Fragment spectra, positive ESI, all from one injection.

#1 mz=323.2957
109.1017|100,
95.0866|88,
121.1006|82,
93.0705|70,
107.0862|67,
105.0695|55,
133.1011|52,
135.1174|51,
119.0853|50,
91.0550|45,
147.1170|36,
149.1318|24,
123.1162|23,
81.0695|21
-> The ion is C21H39O2+. RT = 545 s.
Peak formulas, by exact mass: 81.0695 C6H9+; 91.0550 C7H7+; 93.0705 C7H9+; 95.0866 C7H11+; 105.0695 C8H9+; 107.0862 C8H11+; 109.1017 C8H13+; 119.0853 C9H11+; 121.1006 C9H13+; 123.1162 C9H15+; 133.1011 C10H13+; 135.1174 C10H15+; 147.1170 C11H15+; 149.1318 C11H17+

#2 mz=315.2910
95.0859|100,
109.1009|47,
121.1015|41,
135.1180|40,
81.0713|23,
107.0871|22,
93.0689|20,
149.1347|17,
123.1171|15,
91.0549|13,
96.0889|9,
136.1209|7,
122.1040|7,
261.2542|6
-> Likely formula C19H38O3 ([M+H]+, ion C19H39O3+). RT = 524 s.
Peak formulas, by exact mass: 91.0549 C7H7+; 95.0859 C7H11+; 109.1009 C8H13+; 121.1015 C9H13+; 123.1171 C9H15+; 135.1180 C10H15+

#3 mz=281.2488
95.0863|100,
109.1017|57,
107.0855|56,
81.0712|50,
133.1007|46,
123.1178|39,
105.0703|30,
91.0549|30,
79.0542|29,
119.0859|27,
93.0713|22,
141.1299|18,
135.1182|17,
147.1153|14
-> The ion is C18H33O2+. Likely class: Fatty Acyls. RT = 543 s.
Peak formulas, by exact mass: 79.0542 C6H7+; 91.0549 C7H7+; 95.0863 C7H11+; 105.0703 C8H9+; 107.0855 C8H11+; 109.1017 C8H13+; 119.0859 C9H11+; 123.1178 C9H15+; 133.1007 C10H13+

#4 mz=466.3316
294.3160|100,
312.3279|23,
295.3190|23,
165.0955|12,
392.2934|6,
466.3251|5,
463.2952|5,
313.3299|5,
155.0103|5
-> Likely formula C23H48NO6P ([M+H]+, ion C23H49NO6P+). Likely class: Glycerophospholipids. RT = 529 s.
Peak formulas, by exact mass: 155.0103 C3H8O5P+; 294.3160 C20H40N+; 312.3279 C20H42NO+; 392.2934 C20H43NO4P+; 466.3251 precursor
Candidates for C23H48NO6P [M+H]+, with the chance of each: CCCCCCCCC=CCCCCCCCCNCCOP(=O)(O)OCC(O)CO (in silico), p=0.09; something else, p=0.91

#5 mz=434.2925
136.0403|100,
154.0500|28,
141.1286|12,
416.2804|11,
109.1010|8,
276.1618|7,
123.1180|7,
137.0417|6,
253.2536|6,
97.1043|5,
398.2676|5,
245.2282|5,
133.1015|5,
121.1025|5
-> The ion is C25H40NO5+. Likely class: Benzene and substituted derivatives. RT = 538 s.
Peak formulas, by exact mass: 109.1010 C8H13+; 123.1180 C9H15+; 133.1015 C10H13+; 136.0403 C7H6NO2+; 141.1286 C9H17O+; 154.0500 C7H8NO3+; 245.2282 C18H29+; 253.2536 C17H33O+; 398.2676 C25H36NO3+; 416.2804 C25H38NO4+

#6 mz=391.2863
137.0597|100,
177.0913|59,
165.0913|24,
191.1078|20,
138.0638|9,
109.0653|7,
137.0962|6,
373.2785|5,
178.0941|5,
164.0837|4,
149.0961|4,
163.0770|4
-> The ion is C24H39O4+. RT = 536 s.
Peak formulas, by exact mass: 109.0653 C7H9O+; 137.0597 C8H9O2+; 137.0962 C9H13O+; 149.0961 C10H13O+; 165.0913 C10H13O2+; 177.0913 C11H13O2+; 191.1078 C12H15O2+

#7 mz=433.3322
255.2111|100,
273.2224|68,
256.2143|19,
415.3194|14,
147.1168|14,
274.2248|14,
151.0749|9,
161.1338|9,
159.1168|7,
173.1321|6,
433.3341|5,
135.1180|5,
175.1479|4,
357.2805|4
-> The ion is C27H45O4+. RT = 501 s.
Peak formulas, by exact mass: 135.1180 C10H15+; 147.1168 C11H15+; 151.0749 C9H11O2+; 159.1168 C12H15+; 173.1321 C13H17+; 175.1479 C13H19+; 255.2111 C19H27+; 273.2224 C19H29O+; 357.2805 C24H37O2+; 415.3194 C27H43O3+; 433.3341 precursor

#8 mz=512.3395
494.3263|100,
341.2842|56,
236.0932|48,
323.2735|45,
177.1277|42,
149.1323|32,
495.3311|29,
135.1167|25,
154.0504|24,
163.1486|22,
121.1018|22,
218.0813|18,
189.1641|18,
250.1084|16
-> The ion is C31H46NO5+. Likely class: Steroids and steroid derivatives. RT = 493 s.
Peak formulas, by exact mass: 121.1018 C9H13+; 135.1167 C10H15+; 149.1323 C11H17+; 154.0504 C7H8NO3+; 163.1486 C12H19+; 177.1277 C12H17O+; 189.1641 C14H21+; 218.0813 C12H12NO3+; 236.0932 C12H14NO4+; 250.1084 C13H16NO4+; 323.2735 C24H35+; 341.2842 C24H37O+; 494.3263 C31H44NO4+

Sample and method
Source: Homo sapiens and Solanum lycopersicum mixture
MS platform: maXis
Study design: Benchmark dataset of defined mixtures of four extracts (NIST human serum, two human fecal samples, tomato seedling) at different ratios, run in triplicate. Three chromatographic conditions were run on a qTOF to test ordination methods.
This injection: serum percent: 20; material: mixture of human serum (NIST SRM 1950), human fecal extracts and tomato seedling extract; extract: 70/30 methanol/water, SPE Oasis HLB
Dataset: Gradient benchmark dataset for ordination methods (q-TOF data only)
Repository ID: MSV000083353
